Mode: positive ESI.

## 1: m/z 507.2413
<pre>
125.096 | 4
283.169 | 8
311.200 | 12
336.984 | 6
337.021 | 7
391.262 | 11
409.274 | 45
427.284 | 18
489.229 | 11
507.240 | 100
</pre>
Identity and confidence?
Ion formula C27H39O7S+; adduct and structure open. Confidence 0.97. Observed at 385 s.
Annotated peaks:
507.240: C27H39O7S+ precursor
489.229: C27H37O6S+ (loss of H2O)
427.284: C27H39O4+ (loss of SO3)
409.274: C27H37O3+ (loss of H2O4S)
311.200: C21H27O2+
283.169: C19H23O2+
125.096: C8H13O+

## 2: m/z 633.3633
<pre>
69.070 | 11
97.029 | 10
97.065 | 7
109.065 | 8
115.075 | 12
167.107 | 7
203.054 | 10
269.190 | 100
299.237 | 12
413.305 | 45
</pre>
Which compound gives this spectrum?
C35H53O10+; most likely C35H52O10 as [M+H]+. No structure assigned. Likely class: Steroids and steroid derivatives. Confidence 0.91. Observed at 383 s.
Annotated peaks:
413.305: C27H41O3+
299.237: C21H31O+
269.190: C19H25O+
203.054: C8H11O6+
167.107: C10H15O2+
115.075: C6H11O2+
109.065: C7H9O+
97.065: C6H9O+
97.029: C5H5O2+
69.070: C5H9+

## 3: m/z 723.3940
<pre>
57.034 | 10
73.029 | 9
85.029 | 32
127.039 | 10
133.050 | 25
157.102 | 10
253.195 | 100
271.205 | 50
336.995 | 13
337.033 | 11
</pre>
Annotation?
Ion formula C38H59O13+; adduct and structure open. Confidence 0.90. Observed at 382 s.
Annotated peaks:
271.205: C19H27O+
253.195: C19H25+
157.102: C12H13+
133.050: C5H9O4+
127.039: C6H7O3+
85.029: C4H5O2+
73.029: C3H5O2+
57.034: C3H5O+

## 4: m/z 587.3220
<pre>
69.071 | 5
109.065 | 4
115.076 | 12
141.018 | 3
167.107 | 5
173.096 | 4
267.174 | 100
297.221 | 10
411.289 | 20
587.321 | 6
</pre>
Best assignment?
Ion formula C33H47O9+; adduct and structure open. Likely class: Steroids and steroid derivatives. Confidence 0.95. Observed at 391 s.
Annotated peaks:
587.321: C33H47O9+ precursor
411.289: C27H39O3+
297.221: C21H29O+
267.174: C19H23O+
167.107: C10H15O2+
115.076: C6H11O2+
69.071: C5H9+

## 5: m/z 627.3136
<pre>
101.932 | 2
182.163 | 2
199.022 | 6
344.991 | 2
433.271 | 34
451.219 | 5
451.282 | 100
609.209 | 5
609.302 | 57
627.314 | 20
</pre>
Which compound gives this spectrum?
C33H48NaO10+; most likely C33H48O10 as [M+Na]+. No structure assigned. Confidence 0.98. Observed at 391 s.
Annotated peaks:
627.314: C33H48NaO10+ precursor
609.302: C33H46NaO9+ (loss of H2O)
451.282: C27H40NaO4+
433.271: C27H38NaO3+
199.022: C6H8NaO6+

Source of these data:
Species: Campyloneurum phyllitidis
Mass spectrometer: Orbitrap Fusion
Material: stem
Setting: botanical garden, adult live plants
Study: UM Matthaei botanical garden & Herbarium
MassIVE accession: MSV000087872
